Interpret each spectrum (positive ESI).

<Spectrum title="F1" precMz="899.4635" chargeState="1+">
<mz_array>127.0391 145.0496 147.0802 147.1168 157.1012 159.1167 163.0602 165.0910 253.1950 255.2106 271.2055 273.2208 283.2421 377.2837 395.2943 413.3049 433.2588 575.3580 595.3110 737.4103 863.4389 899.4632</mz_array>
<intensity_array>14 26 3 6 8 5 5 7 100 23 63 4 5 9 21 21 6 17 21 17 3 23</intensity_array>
<annotation>"C6H7O3+" "C6H9O4+" "" "C11H15+" "C12H13+" "C12H15+" "C6H11O5+" "C10H13O2+" "C19H25+" "C19H27+" "C19H27O+" "C19H29O+" "C21H31+" "C27H37O+" "C27H39O2+" "C27H41O3+" "C25H37O6+" "C33H51O8+" "C31H47O11+" "C39H61O13+" "" "C45H71O18+ precursor"</annotation>
</Spectrum>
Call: Composition C45H71O18+; not identified further. Likely class: Steroids and steroid derivatives. (p = 0.99). Eluted at 5.0 min.

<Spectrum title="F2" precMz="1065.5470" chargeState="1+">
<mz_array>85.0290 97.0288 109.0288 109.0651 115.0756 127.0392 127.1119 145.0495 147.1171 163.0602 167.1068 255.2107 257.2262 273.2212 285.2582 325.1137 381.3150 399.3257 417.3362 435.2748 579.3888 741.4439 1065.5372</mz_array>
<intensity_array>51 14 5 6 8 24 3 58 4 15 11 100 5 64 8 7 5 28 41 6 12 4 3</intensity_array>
<annotation>"C4H5O2+" "C5H5O2+" "C6H5O2+" "C7H9O+" "C6H11O2+" "C6H7O3+" "" "C6H9O4+" "C11H15+" "C6H11O5+" "C10H15O2+" "C19H27+" "" "C19H29O+" "C21H33+" "" "" "C27H43O2+" "C27H45O3+" "" "" "" "C51H85O23+ precursor"</annotation>
</Spectrum>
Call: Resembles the [M+H]+ spectrum of Shatavarin I (CC(CCC1(O)OC2CC3C4CCC5CC(OC6OC(CO)C(OC7OC(C)C(O)C(O)C7O)C(O)C6OC6OC(CO)C(O)C(O)C6O)CCC5(C)C4CCC3(C)C2C1C)COC1OC(CO)C(O)C(O)C1O, m/z 1067.5633); the precursor differs by -H2. Ion C51H85O23+, neutral C51H84O23. The link is tentative. Eluted at 5.0 min.

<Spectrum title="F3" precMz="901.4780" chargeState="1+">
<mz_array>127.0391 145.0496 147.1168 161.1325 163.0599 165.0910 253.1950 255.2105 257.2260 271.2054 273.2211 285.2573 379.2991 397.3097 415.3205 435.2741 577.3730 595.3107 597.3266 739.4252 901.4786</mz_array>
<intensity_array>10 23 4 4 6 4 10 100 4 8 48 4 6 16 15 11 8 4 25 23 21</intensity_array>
<annotation>"C6H7O3+" "C6H9O4+" "C11H15+" "C12H17+" "C6H11O5+" "" "C19H25+" "C19H27+" "" "C19H27O+" "C19H29O+" "C21H33+" "C27H39O+" "C27H41O2+" "C27H43O3+" "C25H39O6+" "C33H53O8+" "" "C31H49O11+" "C39H63O13+" "C45H73O18+ precursor"</annotation>
</Spectrum>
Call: Composition C45H73O18+; not identified further. Likely class: Steroids and steroid derivatives. (p = 1.00). Eluted at 5.0 min.
Ranked candidates: C=C(CCC1=C(C)C2C(CC3C4CCC5CC(OC6OC(CO)C(O)C(O)C6OC6OC(CO)C(O)C(O)C6O)CCC5(C)C4CCC32C)O1)COC1OC(CO)C(O)C(O)C1O as [M+H]+ 8%; C=C(CCC1(O)OC2CC3C4CCC5CC(OC6OC(CO)C(OC7OC(CO)C(O)C(O)C7O)C(O)C6O)CCC5(C)C4CCC3(C)C2C1C)COC1OC(CO)C(O)C(O)C1O as [M+H-H2O]+ 4%; other 88%

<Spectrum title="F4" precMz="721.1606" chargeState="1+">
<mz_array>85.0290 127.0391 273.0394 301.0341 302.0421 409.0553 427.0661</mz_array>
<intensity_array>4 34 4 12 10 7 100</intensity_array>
<annotation>"" "C6H7O3+" "C14H9O6+" "C15H9O7+" "" "C21H13O9+" "C21H15O10+"</annotation>
</Spectrum>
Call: Level 4: C32H32O19 | [M+H]+. Eluted at 5.0 min.

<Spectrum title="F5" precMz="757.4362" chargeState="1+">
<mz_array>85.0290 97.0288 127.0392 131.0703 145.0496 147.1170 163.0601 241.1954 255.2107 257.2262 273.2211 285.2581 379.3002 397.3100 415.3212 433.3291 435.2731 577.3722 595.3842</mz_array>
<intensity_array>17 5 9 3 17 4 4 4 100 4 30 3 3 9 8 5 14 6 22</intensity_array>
<annotation>"C4H5O2+" "C5H5O2+" "C6H7O3+" "" "C6H9O4+" "C11H15+" "" "" "C19H27+" "" "C19H29O+" "" "" "C27H41O2+" "C27H43O3+" "" "C25H39O6+" "C33H53O8+" "C33H55O9+"</annotation>
</Spectrum>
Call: C39H65O14+; most likely C39H64O14 as [M+H]+. No structure assigned. Likely class: Steroids and steroid derivatives. (p = 0.96). Eluted at 5.0 min.

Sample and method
Source: Gaultheria procumbens
Instrument: Orbitrap Fusion
Material: stem
Setting: botanical garden, adult live plants
Dataset: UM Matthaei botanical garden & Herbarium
Tags: Plant peptides
